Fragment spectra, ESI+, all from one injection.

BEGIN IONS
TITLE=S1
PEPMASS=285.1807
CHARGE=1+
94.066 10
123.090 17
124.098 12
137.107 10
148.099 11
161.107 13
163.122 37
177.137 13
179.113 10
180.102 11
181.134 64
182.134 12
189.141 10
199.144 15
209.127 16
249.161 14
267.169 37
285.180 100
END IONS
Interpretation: Composition C14H25N2O4+; not identified further. (p = 0.91). Elutes at 2.1 min.
Annotated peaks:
- 94.066 = C6H8N+
- 137.107 = C8H13N2+
- 148.099 = C9H12N2+•
- 163.122 = C10H15N2+
- 177.137 = C11H17N2+
- 180.102 = C10H14NO2+
- 181.134 = C10H17N2O+
- 199.144 = C10H19N2O2+
- 209.127 = C11H17N2O2+
- 249.161 = C14H21N2O2+
- 267.169 = C14H23N2O3+
- 285.180 = C14H25N2O4+ (precursor)

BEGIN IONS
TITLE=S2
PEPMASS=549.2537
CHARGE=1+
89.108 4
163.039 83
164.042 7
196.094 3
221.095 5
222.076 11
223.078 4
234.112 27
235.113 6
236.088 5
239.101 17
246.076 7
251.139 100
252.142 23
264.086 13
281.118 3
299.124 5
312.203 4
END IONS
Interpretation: C26H37N4O9+; most likely C26H36N4O9 as [M+H]+. No structure assigned. (p = 0.92). Elutes at 2.7 min.
Annotated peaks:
- 163.039 = C9H7O3+
- 221.095 = C16H13O+
- 222.076 = C11H12NO4+
- 234.112 = C13H16NO3+
- 236.088 = C7H14N3O6+
- 239.101 = C11H15N2O4+
- 246.076 = C13H12NO4+
- 251.139 = C13H19N2O3+
- 264.086 = C13H14NO5+
- 299.124 = C13H19N2O6+

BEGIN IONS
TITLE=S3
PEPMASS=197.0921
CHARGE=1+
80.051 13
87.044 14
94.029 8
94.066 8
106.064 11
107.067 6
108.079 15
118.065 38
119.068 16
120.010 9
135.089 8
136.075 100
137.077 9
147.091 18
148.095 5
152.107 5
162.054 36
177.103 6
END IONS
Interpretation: Composition C9H13N2O3+; not identified further. (p = 0.99). Elutes at 3.0 min.
Annotated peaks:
- 87.044 = C4H7O2+
- 94.029 = C5H4NO+
- 94.066 = C6H8N+
- 106.064 = C7H8N+
- 118.065 = C8H8N+
- 136.075 = C8H10NO+
- 162.054 = C9H8NO2+

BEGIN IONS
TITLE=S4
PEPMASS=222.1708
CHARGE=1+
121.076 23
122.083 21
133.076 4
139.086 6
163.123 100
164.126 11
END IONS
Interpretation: C11H20N5+; most likely C11H19N5 as [M+H]+. No structure assigned. Class: Diazines. (p = 0.99). Elutes at 3.9 min.
Annotated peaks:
- 121.076 = C7H9N2+
- 122.083 = C7H10N2+•
- 133.076 = C8H9N2+
- 163.123 = C10H15N2+

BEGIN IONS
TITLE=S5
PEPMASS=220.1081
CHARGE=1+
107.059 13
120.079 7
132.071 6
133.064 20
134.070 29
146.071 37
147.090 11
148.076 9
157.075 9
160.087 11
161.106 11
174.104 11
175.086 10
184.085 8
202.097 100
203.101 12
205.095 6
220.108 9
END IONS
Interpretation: C11H14N3O2+; most likely C11H13N3O2 as [M+H]+. No structure assigned. (p = 0.96). Elutes at 3.8 min.
Annotated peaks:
- 107.059 = C6H7N2+
- 133.064 = C9H9O+
- 134.070 = C7H8N3+
- 146.071 = C8H8N3+
- 147.090 = C9H11N2+
- 160.087 = C9H10N3+
- 161.106 = C10H13N2+
- 175.086 = C10H11N2O+
- 184.085 = C11H10N3+
- 202.097 = C11H12N3O+
- 220.108 = C11H14N3O2+ (precursor)

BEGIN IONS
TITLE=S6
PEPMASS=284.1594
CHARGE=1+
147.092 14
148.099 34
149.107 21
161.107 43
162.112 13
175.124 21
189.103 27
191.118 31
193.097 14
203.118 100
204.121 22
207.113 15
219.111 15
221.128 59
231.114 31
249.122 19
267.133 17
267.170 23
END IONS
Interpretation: Composition C13H22N3O4+; not identified further. (p = 0.91). Elutes at 2.7 min.
Annotated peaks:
- 147.092 = C9H11N2+
- 148.099 = C9H12N2+•
- 149.107 = C9H13N2+
- 161.107 = C10H13N2+
- 175.124 = C11H15N2+
- 189.103 = C11H13N2O+
- 191.118 = C11H15N2O+
- 193.097 = C10H13N2O2+
- 203.118 = C12H15N2O+
- 207.113 = C11H15N2O2+
- 221.128 = C12H17N2O2+
- 231.114 = C13H15N2O2+
- 249.122 = C13H17N2O3+
- 267.133 = C13H19N2O4+

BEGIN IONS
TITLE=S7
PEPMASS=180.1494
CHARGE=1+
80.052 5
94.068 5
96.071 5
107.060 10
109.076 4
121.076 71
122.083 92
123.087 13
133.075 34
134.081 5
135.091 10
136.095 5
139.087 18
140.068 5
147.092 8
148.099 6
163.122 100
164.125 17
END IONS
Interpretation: C10H18N3+; most likely C10H17N3 as [M+H]+. No structure assigned. (p = 0.94). Elutes at 2.0 min.
Annotated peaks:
- 107.060 = C6H7N2+
- 109.076 = C6H9N2+
- 121.076 = C7H9N2+
- 122.083 = C7H10N2+•
- 135.091 = C8H11N2+
- 163.122 = C10H15N2+

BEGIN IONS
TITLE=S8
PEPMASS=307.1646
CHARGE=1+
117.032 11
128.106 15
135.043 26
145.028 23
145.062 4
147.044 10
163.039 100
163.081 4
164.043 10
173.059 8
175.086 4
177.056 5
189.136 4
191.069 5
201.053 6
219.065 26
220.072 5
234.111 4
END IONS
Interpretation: C16H23N2O4+; most likely C16H22N2O4 as [M+H]+. No structure assigned. Class: Cinnamic acids and derivatives. (p = 0.94). Elutes at 3.6 min.
Annotated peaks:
- 117.032 = C8H5O+
- 135.043 = C8H7O2+
- 145.028 = C9H5O2+
- 147.044 = C9H7O2+
- 163.039 = C9H7O3+
- 173.059 = C11H9O2+
- 177.056 = C10H9O3+
- 219.065 = C12H11O4+
- 234.111 = C13H16NO3+

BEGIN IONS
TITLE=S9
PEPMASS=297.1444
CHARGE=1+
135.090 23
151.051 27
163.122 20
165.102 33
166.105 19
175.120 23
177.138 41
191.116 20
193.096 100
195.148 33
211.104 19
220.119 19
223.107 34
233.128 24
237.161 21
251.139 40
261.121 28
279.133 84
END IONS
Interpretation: C14H21N2O5+; most likely C14H20N2O5 as [M+H]+. No structure assigned. (p = 0.84). Elutes at 3.7 min.
Candidates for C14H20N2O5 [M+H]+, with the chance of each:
- CC(O)C1C(=O)N2C(C(=O)O)=C(C3CNCC3CO)CC12, p=0.14
- CC(O)C1C(=O)N2C(C(=O)O)=C(C3CNC(CO)C3)CC12, p=0.03
- something else, p=0.83
Annotated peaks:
- 135.090 = C8H11N2+
- 151.051 = C7H7N2O2+
- 165.102 = C9H13N2O+
- 177.138 = C11H17N2+
- 191.116 = C11H15N2O+
- 193.096 = C10H13N2O2+
- 195.148 = C11H19N2O+
- 220.119 = C9H18NO5+
- 223.107 = C11H15N2O3+
- 233.128 = C13H17N2O2+
- 251.139 = C13H19N2O3+
- 279.133 = C14H19N2O4+

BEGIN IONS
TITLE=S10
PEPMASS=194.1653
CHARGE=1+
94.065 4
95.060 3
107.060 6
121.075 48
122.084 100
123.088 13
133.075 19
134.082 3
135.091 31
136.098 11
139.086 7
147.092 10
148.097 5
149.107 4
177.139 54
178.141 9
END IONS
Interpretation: C11H20N3+; most likely C11H19N3 as [M+H]+. No structure assigned. (p = 0.99). Elutes at 3.7 min.
Annotated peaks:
- 107.060 = C6H7N2+
- 121.075 = C7H9N2+
- 122.084 = C7H10N2+•
- 135.091 = C8H11N2+
- 149.107 = C9H13N2+
- 177.139 = C11H17N2+

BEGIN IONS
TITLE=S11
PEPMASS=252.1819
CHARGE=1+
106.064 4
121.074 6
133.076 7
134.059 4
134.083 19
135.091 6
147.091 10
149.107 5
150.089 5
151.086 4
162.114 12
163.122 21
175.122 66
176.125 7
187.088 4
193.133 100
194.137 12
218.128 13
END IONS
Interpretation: C12H22N5O+; most likely C12H21N5O as [M+H]+. No structure assigned. (p = 0.91). Elutes at 3.7 min.
Annotated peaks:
- 133.076 = C8H9N2+
- 134.083 = C8H10N2+•
- 135.091 = C8H11N2+
- 147.091 = C9H11N2+
- 149.107 = C9H13N2+
- 163.122 = C10H15N2+
- 175.122 = C11H15N2+
- 193.133 = C11H17N2O+

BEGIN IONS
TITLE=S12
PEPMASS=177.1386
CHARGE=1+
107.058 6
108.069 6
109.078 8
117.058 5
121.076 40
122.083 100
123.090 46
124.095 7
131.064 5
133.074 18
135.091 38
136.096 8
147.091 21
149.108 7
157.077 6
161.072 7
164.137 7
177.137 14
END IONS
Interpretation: Composition C11H17N2+; not identified further. Another ion of the same compound would help confirm this. (p = 0.98). Elutes at 3.7 min.
Annotated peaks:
- 121.076 = C7H9N2+
- 122.083 = C7H10N2+•
- 135.091 = C8H11N2+
- 147.091 = C9H11N2+
- 149.108 = C9H13N2+
- 177.137 = C11H17N2+ (precursor)

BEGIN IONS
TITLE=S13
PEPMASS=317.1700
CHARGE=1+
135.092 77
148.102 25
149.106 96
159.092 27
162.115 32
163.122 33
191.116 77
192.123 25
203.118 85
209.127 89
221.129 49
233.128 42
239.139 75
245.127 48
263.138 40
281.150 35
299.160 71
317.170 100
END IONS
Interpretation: C14H25N2O6+; most likely C14H24N2O6 as [M+H]+. No structure assigned. Class: Diazines. (p = 0.94). Elutes at 1.8 min.
Candidates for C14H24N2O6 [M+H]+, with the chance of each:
- CC(c1cnc(C(C)C(O)C(O)CO)cn1)C(O)C(O)CO, p=0.18
- something else, p=0.82
Annotated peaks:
- 135.092 = C8H11N2+
- 149.106 = C9H13N2+
- 159.092 = C10H11N2+
- 162.115 = C10H14N2+•
- 163.122 = C10H15N2+
- 192.123 = C8H18NO4+
- 203.118 = C12H15N2O+
- 209.127 = C11H17N2O2+
- 221.129 = C12H17N2O2+
- 233.128 = C13H17N2O2+
- 239.139 = C12H19N2O3+
- 245.127 = C14H17N2O2+
- 263.138 = C14H19N2O3+
- 281.150 = C14H21N2O4+
- 299.160 = C14H23N2O5+
- 317.170 = C14H25N2O6+ (precursor)

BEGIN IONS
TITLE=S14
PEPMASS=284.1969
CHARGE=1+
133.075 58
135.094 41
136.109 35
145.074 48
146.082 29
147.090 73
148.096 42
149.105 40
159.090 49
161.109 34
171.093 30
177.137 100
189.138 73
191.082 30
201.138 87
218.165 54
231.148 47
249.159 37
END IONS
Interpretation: C14H26N3O3+; most likely C14H25N3O3 as [M+H]+. No structure assigned. Class: Diazines. (p = 0.93). Elutes at 1.6 min.
Annotated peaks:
- 133.075 = C8H9N2+
- 136.109 = C4H14N3O2+
- 146.082 = C6H12NO3+
- 148.096 = C6H14NO3+
- 177.137 = C11H17N2+
- 189.138 = C12H17N2+
- 201.138 = C13H17N2+
- 218.165 = C13H20N3+
- 231.148 = C14H19N2O+
- 249.159 = C14H21N2O2+

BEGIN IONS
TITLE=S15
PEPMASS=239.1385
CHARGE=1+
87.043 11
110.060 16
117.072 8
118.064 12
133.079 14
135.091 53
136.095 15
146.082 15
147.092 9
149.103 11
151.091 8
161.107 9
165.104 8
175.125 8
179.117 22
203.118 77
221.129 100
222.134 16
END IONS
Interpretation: C12H19N2O3+; most likely C12H18N2O3 as [M+H]+. No structure assigned. (p = 0.84). Elutes at 3.3 min.
Candidates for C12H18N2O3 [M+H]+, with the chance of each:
- N-[3-[bis(2-hydroxyethyl)amino]phenyl]acetamide, CC(=O)Nc1cccc(N(CCO)CCO)c1, p=0.38
- 4-[5-(oxan-4-yl)-1H-imidazol-2-yl]butanoic acid, O=C(O)CCCc1ncc(C2CCOCC2)[nH]1, p=0.04
- CC1CC(=O)c2c(CO)nn(CCCO)c2C1, p=0.03
- something else, p=0.55
Annotated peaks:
- 87.043 = C4H7O2+
- 110.060 = C6H8NO+
- 118.064 = C8H8N+
- 135.091 = C8H11N2+
- 146.082 = C6H12NO3+
- 147.092 = C9H11N2+
- 161.107 = C10H13N2+
- 179.117 = C10H15N2O+
- 203.118 = C12H15N2O+
- 221.129 = C12H17N2O2+

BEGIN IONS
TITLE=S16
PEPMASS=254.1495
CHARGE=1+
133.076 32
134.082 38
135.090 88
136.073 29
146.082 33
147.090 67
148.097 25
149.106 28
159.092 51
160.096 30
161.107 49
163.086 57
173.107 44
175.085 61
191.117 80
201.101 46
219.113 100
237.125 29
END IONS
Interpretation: C12H20N3O3+; most likely C12H19N3O3 as [M+H]+. No structure assigned. (p = 0.84). Elutes at 3.4 min.
Annotated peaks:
- 133.076 = C8H9N2+
- 134.082 = C5H12NO3+
- 135.090 = C8H11N2+
- 146.082 = C6H12NO3+
- 148.097 = C6H14NO3+
- 159.092 = C10H11N2+
- 160.096 = C7H14NO3+
- 161.107 = C10H13N2+
- 163.086 = C9H11N2O+
- 173.107 = C11H13N2+
- 175.085 = C10H11N2O+
- 191.117 = C11H15N2O+
- 201.101 = C12H13N2O+
- 219.113 = C12H15N2O2+

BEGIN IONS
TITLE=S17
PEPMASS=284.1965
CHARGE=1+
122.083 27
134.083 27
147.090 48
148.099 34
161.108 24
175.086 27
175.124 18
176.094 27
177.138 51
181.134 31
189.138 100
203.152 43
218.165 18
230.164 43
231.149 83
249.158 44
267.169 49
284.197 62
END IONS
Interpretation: C14H26N3O3+; most likely C14H25N3O3 as [M+H]+. No structure assigned. Class: Diazines. (p = 0.84). Elutes at 2.2 min.
Annotated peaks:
- 122.083 = C7H10N2+•
- 134.083 = C8H10N2+•
- 148.099 = C9H12N2+•
- 175.124 = C11H15N2+
- 177.138 = C11H17N2+
- 181.134 = C10H17N2O+
- 189.138 = C12H17N2+
- 218.165 = C13H20N3+
- 230.164 = C14H20N3+
- 231.149 = C14H19N2O+
- 249.158 = C14H21N2O2+
- 267.169 = C14H23N2O3+
- 284.197 = C14H26N3O3+ (precursor)

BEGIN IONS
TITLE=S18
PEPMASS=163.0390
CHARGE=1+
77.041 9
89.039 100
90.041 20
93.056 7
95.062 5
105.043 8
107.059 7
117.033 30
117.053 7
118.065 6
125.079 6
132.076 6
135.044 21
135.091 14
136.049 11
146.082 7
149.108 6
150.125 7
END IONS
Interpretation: Composition C9H7O3+; not identified further. May be an in-source fragment. (p = 1.00). Elutes at 3.3 min.
Annotated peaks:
- 89.039 = C7H5+
- 117.033 = C8H5O+
- 135.044 = C8H7O2+

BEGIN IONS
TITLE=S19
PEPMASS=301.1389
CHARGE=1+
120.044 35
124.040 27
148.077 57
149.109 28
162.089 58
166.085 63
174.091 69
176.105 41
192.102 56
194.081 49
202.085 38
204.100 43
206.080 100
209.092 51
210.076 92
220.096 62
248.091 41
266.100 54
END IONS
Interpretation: Composition C13H21N2O6+; not identified further. (p = 0.97). Elutes at 2.6 min.
Annotated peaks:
- 120.044 = C7H6NO+
- 124.040 = C6H6NO2+
- 148.077 = C9H10NO+
- 174.091 = C11H12NO+
- 192.102 = C11H14NO2+
- 194.081 = C10H12NO3+
- 202.085 = C12H12NO2+
- 206.080 = C11H12NO3+
- 209.092 = C10H13N2O3+
- 210.076 = C10H12NO4+
- 220.096 = C12H14NO3+
- 248.091 = C13H14NO4+

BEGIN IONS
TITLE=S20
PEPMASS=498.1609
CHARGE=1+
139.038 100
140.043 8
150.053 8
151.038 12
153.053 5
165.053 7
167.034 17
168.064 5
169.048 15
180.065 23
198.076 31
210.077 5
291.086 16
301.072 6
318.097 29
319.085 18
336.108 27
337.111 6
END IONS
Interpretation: C22H28NO12+; most likely C22H27NO12 as [M+H]+. No structure assigned. (p = 0.92). Elutes at 3.8 min.
Annotated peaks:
- 139.038 = C7H7O3+
- 151.038 = C8H7O3+
- 167.034 = C8H7O4+
- 168.064 = C8H10NO3+
- 180.065 = C9H10NO3+
- 198.076 = C9H12NO4+
- 210.077 = C10H12NO4+
- 291.086 = C15H15O6+
- 301.072 = C16H13O6+
- 318.097 = C16H16NO6+
- 336.108 = C16H18NO7+

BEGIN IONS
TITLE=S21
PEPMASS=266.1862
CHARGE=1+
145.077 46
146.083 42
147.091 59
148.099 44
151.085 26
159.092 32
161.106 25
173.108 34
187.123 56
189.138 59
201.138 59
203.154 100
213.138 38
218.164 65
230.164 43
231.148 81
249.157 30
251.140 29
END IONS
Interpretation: Best ion formula, uncertain: C14H24N3O2+. (p = 0.56). Elutes at 3.8 min.
Annotated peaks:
- 145.077 = C9H9N2+
- 146.083 = C9H10N2+•
- 147.091 = C9H11N2+
- 148.099 = C9H12N2+•
- 161.106 = C10H13N2+
- 173.108 = C11H13N2+
- 187.123 = C12H15N2+
- 189.138 = C12H17N2+
- 201.138 = C13H17N2+
- 203.154 = C13H19N2+
- 213.138 = C14H17N2+
- 218.164 = C13H20N3+
- 230.164 = C14H20N3+
- 231.148 = C14H19N2O+

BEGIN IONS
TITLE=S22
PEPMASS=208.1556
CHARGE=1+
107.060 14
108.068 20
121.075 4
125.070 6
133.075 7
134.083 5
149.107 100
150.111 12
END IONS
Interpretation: C10H18N5+; most likely C10H17N5 as [M+H]+. No structure assigned. (p = 0.91). Elutes at 3.6 min.
Annotated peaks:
- 107.060 = C6H7N2+
- 108.068 = C6H8N2+•
- 121.075 = C7H9N2+
- 133.075 = C8H9N2+
- 149.107 = C9H13N2+

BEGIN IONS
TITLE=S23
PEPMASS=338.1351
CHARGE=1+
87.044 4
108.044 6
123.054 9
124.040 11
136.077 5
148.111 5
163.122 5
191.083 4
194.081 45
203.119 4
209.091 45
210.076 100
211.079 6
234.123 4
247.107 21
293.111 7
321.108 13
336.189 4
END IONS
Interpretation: Composition C15H20N3O6+; not identified further. Class: Carboxylic acids and derivatives. (p = 0.97). Elutes at 3.8 min.
Annotated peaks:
- 87.044 = C4H7O2+
- 108.044 = C6H6NO+
- 123.054 = C6H7N2O+
- 124.040 = C6H6NO2+
- 136.077 = C8H10NO+
- 163.122 = C10H15N2+
- 194.081 = C10H12NO3+
- 203.119 = C12H15N2O+
- 209.091 = C10H13N2O3+
- 210.076 = C10H12NO4+
- 234.123 = C12H16N3O2+
- 247.107 = C13H15N2O3+
- 293.111 = C14H17N2O5+
- 321.108 = C15H17N2O6+

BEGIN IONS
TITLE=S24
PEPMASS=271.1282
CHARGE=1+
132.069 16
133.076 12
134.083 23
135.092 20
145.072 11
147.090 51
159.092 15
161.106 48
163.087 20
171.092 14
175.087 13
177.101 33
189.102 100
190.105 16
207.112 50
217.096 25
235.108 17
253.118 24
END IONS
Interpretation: C12H19N2O5+; most likely C12H18N2O5 as [M+H]+. No structure assigned. (p = 0.99). Elutes at 3.3 min.
Annotated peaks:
- 133.076 = C8H9N2+
- 134.083 = C8H10N2+•
- 135.092 = C8H11N2+
- 147.090 = C9H11N2+
- 159.092 = C10H11N2+
- 161.106 = C10H13N2+
- 163.087 = C9H11N2O+
- 171.092 = C11H11N2+
- 175.087 = C10H11N2O+
- 189.102 = C11H13N2O+
- 207.112 = C11H15N2O2+
- 217.096 = C12H13N2O2+
- 235.108 = C12H15N2O3+
- 253.118 = C12H17N2O4+

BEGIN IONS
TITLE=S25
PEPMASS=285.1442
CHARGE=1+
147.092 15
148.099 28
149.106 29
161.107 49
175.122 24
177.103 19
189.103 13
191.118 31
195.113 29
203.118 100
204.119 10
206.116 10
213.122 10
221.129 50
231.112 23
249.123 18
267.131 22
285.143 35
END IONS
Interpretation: C13H21N2O5+; most likely C13H20N2O5 as [M+H]+. No structure assigned. (p = 0.92). Elutes at 3.8 min.
Annotated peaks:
- 147.092 = C9H11N2+
- 148.099 = C9H12N2+•
- 161.107 = C10H13N2+
- 175.122 = C11H15N2+
- 177.103 = C10H13N2O+
- 189.103 = C11H13N2O+
- 191.118 = C11H15N2O+
- 195.113 = C10H15N2O2+
- 203.118 = C12H15N2O+
- 206.116 = C12H16NO2+
- 213.122 = C10H17N2O3+
- 221.129 = C12H17N2O2+
- 231.112 = C13H15N2O2+
- 249.123 = C13H17N2O3+
- 285.143 = C13H21N2O5+ (precursor)

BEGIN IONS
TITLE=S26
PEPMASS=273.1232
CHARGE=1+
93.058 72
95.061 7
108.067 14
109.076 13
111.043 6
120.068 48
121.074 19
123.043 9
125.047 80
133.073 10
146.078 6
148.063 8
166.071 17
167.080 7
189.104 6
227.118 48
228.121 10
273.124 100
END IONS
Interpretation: C15H17N2O3+; most likely C15H16N2O3 as [M+H]+. No structure assigned. (p = 0.92). Elutes at 3.9 min.
Annotated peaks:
- 93.058 = C6H7N+•
- 108.067 = C6H8N2+•
- 109.076 = C6H9N2+
- 111.043 = C6H7O2+
- 120.068 = C7H8N2+•
- 123.043 = C7H7O2+
- 125.047 = C6H7NO2+•
- 227.118 = C14H15N2O+
- 273.124 = C15H17N2O3+ (precursor)

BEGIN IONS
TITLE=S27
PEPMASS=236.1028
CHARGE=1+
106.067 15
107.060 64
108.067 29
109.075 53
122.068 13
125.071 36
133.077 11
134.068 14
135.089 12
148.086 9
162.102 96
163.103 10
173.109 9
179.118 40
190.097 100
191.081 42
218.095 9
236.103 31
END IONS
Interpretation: Composition C11H14N3O3+; not identified further. (p = 0.99). Elutes at 3.4 min.
Annotated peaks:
- 107.060 = C6H7N2+
- 108.067 = C3H10NO3+
- 125.071 = C6H9N2O+
- 133.077 = C8H9N2+
- 148.086 = C8H10N3+
- 162.102 = C9H12N3+
- 190.097 = C10H12N3O+
- 191.081 = C10H11N2O2+
- 236.103 = C11H14N3O3+ (precursor)

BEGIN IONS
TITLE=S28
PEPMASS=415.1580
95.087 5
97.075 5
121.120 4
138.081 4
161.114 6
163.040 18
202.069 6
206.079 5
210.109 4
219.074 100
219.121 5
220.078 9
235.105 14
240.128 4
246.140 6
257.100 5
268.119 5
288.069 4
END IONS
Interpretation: No confident match or formula. Elutes at 3.0 min.

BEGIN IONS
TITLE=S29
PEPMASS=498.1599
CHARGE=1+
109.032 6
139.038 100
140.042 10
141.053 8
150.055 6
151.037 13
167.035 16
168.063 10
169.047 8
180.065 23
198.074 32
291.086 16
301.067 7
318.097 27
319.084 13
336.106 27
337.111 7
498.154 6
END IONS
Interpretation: C22H28NO12+; most likely C22H27NO12 as [M+H]+. No structure assigned. (p = 0.91). Elutes at 3.1 min.
Annotated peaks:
- 139.038 = C7H7O3+
- 150.055 = C8H8NO2+
- 167.035 = C8H7O4+
- 180.065 = C9H10NO3+
- 291.086 = C15H15O6+
- 318.097 = C16H16NO6+
- 319.084 = C19H13NO4+•
- 336.106 = C16H18NO7+
- 498.154 = C22H28NO12+ (precursor)

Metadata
Source: Solanum tuberosum
MS platform: maXis Impact
Sample metadata: treatment: Chips; method: C18 reversed-phase, positive polarity, maXis Impact; flesh color: Purple; material: potato tuber; strain: Purple Majesty
Dataset: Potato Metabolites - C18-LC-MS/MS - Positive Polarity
Keywords: Potato metabolites
